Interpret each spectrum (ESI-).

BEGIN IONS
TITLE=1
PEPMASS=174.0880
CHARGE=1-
131.0823 999 C5H11N2O2- (loss of HNCO)
END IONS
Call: Ion C6H12N3O3-, likely [M-H]- of C6H13N3O3; structure open. Eluted at 0.9 min. CE 30.
Chance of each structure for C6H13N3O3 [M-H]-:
- Citrulline, NC(=O)NCCCC(N)C(=O)O, p=16%
- 5-amino-2-(carbamoylamino)pentanoic acid, NCCCC(NC(N)=O)C(=O)O, p=5%
- not listed, p=79%

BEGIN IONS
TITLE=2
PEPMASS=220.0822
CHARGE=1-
162.8388 598
160.8415 51
146.0457 105 C5H8NO4- (loss of C3H6O2)
129.9598 46
129.8671 123
119.0349 173 C4H7O4-
101.0241 214 C4H5O3-
100.0402 310 C4H6NO2-
89.0242 175 C3H5O3-
80.9653 50
71.0138 56 C3H3O2-
59.0137 999 C2H3O2-
END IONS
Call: Ion formula C8H14NO6-; adduct and structure open. Eluted at 0.9 min. CE 30.

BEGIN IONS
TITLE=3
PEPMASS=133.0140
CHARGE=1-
133.0139 875 precursor
115.0034 999 C4H3O4- (loss of H2O)
89.0243 69 C3H5O3- (loss of CO2)
72.9930 69 C2HO3- (loss of C2H4O2)
71.0137 221 C3H3O2- (loss of CH2O3)
END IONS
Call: C4H6O5, seen as [M-H]-. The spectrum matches Malic acid, C(C(=O)O)C(O)C(=O)O (MSI level 2). Eluted at 0.9 min. CE 30.

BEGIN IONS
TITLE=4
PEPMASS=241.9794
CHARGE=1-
241.9788 433 precursor
178.0176 458 C5H8NO4S- (loss of O2S)
174.0881 61
162.0226 999 C5H8NO3S- (loss of SO3)
151.9411 42
131.0825 162
116.0173 559 C4H6NOS-
112.9371 203 HO3S2-
89.9410 78
80.9650 170 HO3S-
END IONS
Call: Ion C5H8NO6S2-, likely [M-H]- of C5H9NO6S2; structure open. Likely class: Carboxylic acids and derivatives. Eluted at 0.9 min. CE 30.
Chance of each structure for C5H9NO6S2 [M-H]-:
- CC(=O)NC(CSS(=O)(=O)O)C(=O)O (in silico), p=22%
- not listed, p=78%

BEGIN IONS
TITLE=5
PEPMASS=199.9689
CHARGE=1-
199.9689 769 precursor
164.8357 457
162.8388 527
136.0071 999 C3H6NO3S- (loss of O2S)
120.0122 303 C3H6NO2S- (loss of SO3)
112.9370 137 HO3S2- (loss of C3H5NO2)
80.9650 893 HO3S-
74.0069 462 C2H4NS-
END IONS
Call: [M-H]- of C3H7NO5S2: Cysteine-S-sulfate, NC(CSS(=O)(=O)O)C(=O)O. Eluted at 0.9 min. CE 30.
Chance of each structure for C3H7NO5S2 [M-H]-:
- Cysteine-S-sulfate, NC(CSS(=O)(=O)O)C(=O)O, p=92%
- not listed, p=8%

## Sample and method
Organism: Mus musculus
Instrument: Thermo Orbitrap Exploris 120
Treatment: sodium fluoride (gavage)
Strain: C57BL/6J
Extract: 80% methanol-water
Dose: 12 mg/kg
Time: 8 weeks
Material: ileal contents
Project: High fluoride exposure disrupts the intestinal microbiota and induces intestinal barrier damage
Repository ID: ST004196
